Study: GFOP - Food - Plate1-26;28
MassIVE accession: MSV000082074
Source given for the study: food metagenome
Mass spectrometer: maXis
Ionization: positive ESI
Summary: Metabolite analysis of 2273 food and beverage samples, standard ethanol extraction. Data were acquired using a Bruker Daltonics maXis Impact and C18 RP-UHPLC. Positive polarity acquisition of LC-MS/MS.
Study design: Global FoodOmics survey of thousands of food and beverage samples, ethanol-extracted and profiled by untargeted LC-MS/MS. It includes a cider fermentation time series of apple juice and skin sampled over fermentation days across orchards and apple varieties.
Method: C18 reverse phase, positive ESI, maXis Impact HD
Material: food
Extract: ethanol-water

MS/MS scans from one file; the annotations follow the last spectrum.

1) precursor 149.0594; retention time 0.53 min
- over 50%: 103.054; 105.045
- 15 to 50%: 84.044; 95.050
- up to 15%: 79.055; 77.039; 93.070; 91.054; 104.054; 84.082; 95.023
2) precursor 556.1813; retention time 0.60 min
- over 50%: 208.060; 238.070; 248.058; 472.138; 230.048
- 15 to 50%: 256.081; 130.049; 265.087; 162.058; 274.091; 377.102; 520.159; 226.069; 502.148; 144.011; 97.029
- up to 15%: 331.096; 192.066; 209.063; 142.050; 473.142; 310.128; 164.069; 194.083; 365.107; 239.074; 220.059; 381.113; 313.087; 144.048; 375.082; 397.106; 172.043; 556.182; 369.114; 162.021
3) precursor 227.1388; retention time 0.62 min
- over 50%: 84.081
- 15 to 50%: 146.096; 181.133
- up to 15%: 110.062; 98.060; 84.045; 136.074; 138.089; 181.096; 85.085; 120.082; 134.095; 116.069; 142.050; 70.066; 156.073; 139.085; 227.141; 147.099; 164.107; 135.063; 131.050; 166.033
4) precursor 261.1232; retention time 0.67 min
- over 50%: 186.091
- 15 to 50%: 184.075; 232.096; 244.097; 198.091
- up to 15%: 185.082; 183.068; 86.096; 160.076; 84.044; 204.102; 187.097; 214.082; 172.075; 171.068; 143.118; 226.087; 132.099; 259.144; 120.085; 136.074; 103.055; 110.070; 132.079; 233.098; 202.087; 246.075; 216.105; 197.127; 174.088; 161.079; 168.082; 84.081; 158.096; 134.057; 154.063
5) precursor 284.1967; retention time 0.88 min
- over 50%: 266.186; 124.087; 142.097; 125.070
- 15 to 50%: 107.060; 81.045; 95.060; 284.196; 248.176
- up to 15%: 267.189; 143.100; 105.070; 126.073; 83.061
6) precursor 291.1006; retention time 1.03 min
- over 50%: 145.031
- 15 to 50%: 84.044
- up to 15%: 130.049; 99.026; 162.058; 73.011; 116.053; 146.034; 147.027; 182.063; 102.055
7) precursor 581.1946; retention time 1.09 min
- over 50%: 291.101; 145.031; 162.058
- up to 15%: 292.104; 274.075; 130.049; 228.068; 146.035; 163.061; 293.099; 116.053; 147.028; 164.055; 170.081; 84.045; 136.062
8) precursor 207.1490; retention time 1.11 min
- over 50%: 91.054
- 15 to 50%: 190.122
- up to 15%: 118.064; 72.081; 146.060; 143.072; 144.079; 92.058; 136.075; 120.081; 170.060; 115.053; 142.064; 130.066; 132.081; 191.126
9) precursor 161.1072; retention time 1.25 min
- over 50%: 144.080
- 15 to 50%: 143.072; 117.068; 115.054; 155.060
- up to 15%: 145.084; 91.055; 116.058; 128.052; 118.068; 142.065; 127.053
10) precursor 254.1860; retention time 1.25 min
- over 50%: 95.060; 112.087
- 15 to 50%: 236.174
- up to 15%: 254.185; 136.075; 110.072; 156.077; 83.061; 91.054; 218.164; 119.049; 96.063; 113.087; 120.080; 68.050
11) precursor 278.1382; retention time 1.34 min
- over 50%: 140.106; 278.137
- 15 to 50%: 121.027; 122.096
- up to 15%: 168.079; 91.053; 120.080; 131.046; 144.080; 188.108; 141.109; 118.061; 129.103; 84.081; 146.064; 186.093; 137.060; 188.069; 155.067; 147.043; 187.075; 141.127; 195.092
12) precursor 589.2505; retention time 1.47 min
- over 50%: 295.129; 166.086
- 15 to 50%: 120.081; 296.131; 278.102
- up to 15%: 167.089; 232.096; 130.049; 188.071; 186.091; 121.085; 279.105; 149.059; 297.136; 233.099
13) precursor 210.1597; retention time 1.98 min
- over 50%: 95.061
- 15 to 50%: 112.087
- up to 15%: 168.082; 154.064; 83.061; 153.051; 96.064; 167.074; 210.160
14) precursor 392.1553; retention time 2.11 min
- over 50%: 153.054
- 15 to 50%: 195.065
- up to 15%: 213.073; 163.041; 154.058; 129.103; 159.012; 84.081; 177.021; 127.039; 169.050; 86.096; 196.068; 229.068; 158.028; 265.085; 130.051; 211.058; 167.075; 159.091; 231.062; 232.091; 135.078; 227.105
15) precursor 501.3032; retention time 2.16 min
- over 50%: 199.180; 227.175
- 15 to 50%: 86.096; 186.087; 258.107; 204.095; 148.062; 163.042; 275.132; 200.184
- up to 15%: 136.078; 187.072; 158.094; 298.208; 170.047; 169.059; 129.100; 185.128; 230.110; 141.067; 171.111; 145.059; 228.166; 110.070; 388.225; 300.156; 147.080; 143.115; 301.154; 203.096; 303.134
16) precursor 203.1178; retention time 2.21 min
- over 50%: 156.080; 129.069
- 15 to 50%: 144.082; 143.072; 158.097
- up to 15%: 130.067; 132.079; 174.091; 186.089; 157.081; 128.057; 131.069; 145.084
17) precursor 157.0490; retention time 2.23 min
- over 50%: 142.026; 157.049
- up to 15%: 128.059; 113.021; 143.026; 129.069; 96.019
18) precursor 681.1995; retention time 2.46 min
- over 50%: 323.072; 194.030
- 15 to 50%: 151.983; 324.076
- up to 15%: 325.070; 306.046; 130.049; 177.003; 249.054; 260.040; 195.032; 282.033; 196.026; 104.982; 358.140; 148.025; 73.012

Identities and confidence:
1 (149.0594): The ion is C9H9O2+. Estimated probability 1.00.
Peak assignments: 77.039 C6H5+; 79.055 C6H7+; 91.054 C7H7+; 93.070 C7H9+; 95.050 C6H7O+; 103.054 C8H7+
2 (556.1813): Ion C20H34N3O13S+, likely [M+H]+ of C20H33N3O13S; structure open. Class: Carboxylic acids and derivatives.
Peak assignments: 97.029 C5H5O2+; 130.049 C5H8NO3+; 142.050 C6H8NO3+; 144.011 C5H6NO2S+; 144.048 C6H10NOS+; 162.021 C5H8NO3S+; 162.058 C6H12NO2S+; 164.069 C9H10NO2+; 172.043 C7H10NO2S+; 192.066 C10H10NO3+; 194.083 C7H16NO3S+; 208.060 C10H10NO4+; 220.059 C11H10NO4+; 226.069 C10H12NO5+; 238.070 C11H12NO5+; 256.081 C11H14NO6+; 274.091 C11H16NO7+; 472.138 C19H26N3O9S+; 502.148 C20H28N3O10S+; 520.159 C20H30N3O11S+; 556.182 precursor
3 (227.1388): Ion C11H19N2O3+, likely [M+H]+ of C11H18N2O3; structure open. Class: Carboxylic acids and derivatives.
Peak assignments: 84.045 C4H6NO+; 84.081 C5H10N+; 98.060 C5H8NO+; 136.074 C8H10NO+; 146.096 C10H12N+; 181.096 C9H13N2O2+; 181.133 C10H17N2O+; 227.141 precursor
4 (261.1232): Best formula C14H16N2O3 as [M+H]+; not identified further.
Peak assignments: 84.044 C4H6NO+; 86.096 C5H12N+; 136.074 C8H10NO+; 160.076 C10H10NO+; 172.075 C11H10NO+; 184.075 C12H10NO+; 186.091 C12H12NO+; 198.091 C13H12NO+; 204.102 C12H14NO2+; 226.087 C14H12NO2+; 232.096 C13H14NO3+; 244.097 C14H14NO3+
5 (284.1967): Ion C14H26N3O3+, likely [M+H]+ of C14H25N3O3; structure open. Estimated probability 0.99.
Candidates for C14H25N3O3 [M+H]+, with the chance of each: CCCCCC(O)CC(=O)NC(CO)Cc1cnc[nH]1 (in silico) 0.07; CCC(O)CCCCC(=O)NC(CO)Cc1cnc[nH]1 (in silico) 0.03; O=C(CCCCCCCO)NC(CO)Cc1cnc[nH]1 (in silico) 0.03; not listed 0.87
Peak assignments: 81.045 C4H5N2+; 95.060 C5H7N2+; 107.060 C6H7N2+; 124.087 C6H10N3+; 125.070 C6H9N2O+; 142.097 C6H12N3O+; 248.176 C14H22N3O+; 266.186 C14H24N3O2+; 284.196 precursor
6 (291.1006): The ion is C11H19N2O5S+. Class: Carboxylic acids and derivatives. Estimated probability 1.00.
Peak assignments: 73.011 C3H5S+; 84.044 C4H6NO+; 99.026 C5H7S+; 116.053 C5H10NS+; 130.049 C5H8NO3+; 145.031 C6H9O2S+; 162.058 C6H12NO2S+
7 (581.1946): The ion is C22H37N4O10S2+. Class: Carboxylic acids and derivatives.
Peak assignments: 116.053 C5H10NS+; 130.049 C5H8NO3+; 145.031 C6H9O2S+; 162.058 C6H12NO2S+; 228.068 C10H14NO3S+
8 (207.1490): Ion C12H19N2O+, likely [M+H]+ of C12H18N2O; structure open. Estimated probability 0.99.
Candidates for C12H18N2O [M+H]+, with the chance of each: N-(4-aminobutyl)-2-phenylacetamide, NCCCCNC(=O)Cc1ccccc1 (in silico) 0.21; not listed 0.79
Peak assignments: 72.081 C4H10N+; 91.054 C7H7+; 118.064 C8H8N+; 120.081 C8H10N+; 136.075 C8H10NO+; 144.079 C10H10N+; 190.122 C12H16NO+
9 (161.1072): The ion is C10H13N2+. Class: Indoles and derivatives.
Peak assignments: 115.054 C9H7+; 144.080 C10H10N+
10 (254.1860): Ion C13H24N3O2+, likely [M+H]+ of C13H23N3O2; structure open. Class: Fatty Acyls. Estimated probability 0.98.
Candidates for C13H23N3O2 [M+H]+, with the chance of each: CCCCCC(O)CC(=O)NCCc1cnc[nH]1 (in silico) 0.13; not listed 0.87
Peak assignments: 83.061 C4H7N2+; 91.054 C7H7+; 95.060 C5H7N2+; 112.087 C5H10N3+; 119.049 C8H7O+; 136.075 C8H10NO+; 156.077 C6H10N3O2+; 218.164 C13H20N3+; 236.174 C13H22N3O+; 254.185 precursor
11 (278.1382): Ion C15H20NO4+, likely [M+H]+ of C15H19NO4; structure open. Class: Benzene and substituted derivatives. Estimated probability 0.95.
Peak assignments: 84.081 C5H10N+; 91.053 C7H7+; 120.080 C8H10N+; 121.027 C7H5O2+; 122.096 C8H12N+; 137.060 C8H9O2+; 140.106 C8H14NO+; 144.080 C10H10N+; 147.043 C9H7O2+; 168.079 C12H10N+; 187.075 C12H11O2+; 188.069 C11H10NO2+; 278.137 precursor
12 (589.2505): The ion is C28H37N4O10+. Class: Carboxylic acids and derivatives. Estimated probability 1.00.
Peak assignments: 120.081 C8H10N+; 130.049 C5H8NO3+; 166.086 C9H12NO2+; 232.096 C13H14NO3+; 278.102 C14H16NO5+; 295.129 C14H19N2O5+
13 (210.1597): Ion C11H20N3O+, likely [M+H]+ of C11H19N3O; structure open. Class: Fatty Acyls.
Peak assignments: 83.061 C4H7N2+; 95.061 C5H7N2+; 112.087 C5H10N3+; 210.160 precursor
14 (392.1553): Ion C16H26NO10+, likely [M+NH4]+ of C16H22O10; structure open. Class: Organooxygen compounds.
Peak assignments: 127.039 C6H7O3+; 153.054 C8H9O3+; 159.012 C2H7O8+; 195.065 C10H11O4+; 213.073 C10H13O5+; 229.068 C10H13O6+
15 (501.3032): No annotation.
16 (203.1178): Ion C12H15N2O+, likely [M+H]+ of C12H14N2O; structure open.
Candidates for C12H14N2O [M+H]+, with the chance of each: 2,3,4,9-tetrahydro-1H-pyrido[3,4-b]indol-1-ylmethanol, OCC1NCCc2c1[nH]c1ccccc21 0.11; not listed 0.89
Peak assignments: 129.069 C10H9+; 132.079 C9H10N+; 156.080 C11H10N+; 158.097 C11H12N+; 174.091 C11H12NO+; 186.089 C12H12NO+
17 (157.0490): Ion C7H9O4+, likely [M+H]+ of C7H8O4; structure open. Class: Pyrans. Estimated probability 0.95.
Candidates for C7H8O4 [M+H]+, with the chance of each: 2,3-dimethoxypyran-4-one, COc1occc(=O)c1OC 0.16; 5-hydroxy-3-methoxy-2-methylpyran-4-one, COc1c(C)occ(O)c1=O (in silico) 0.04; not listed 0.80
18 (681.1995): Not annotated.
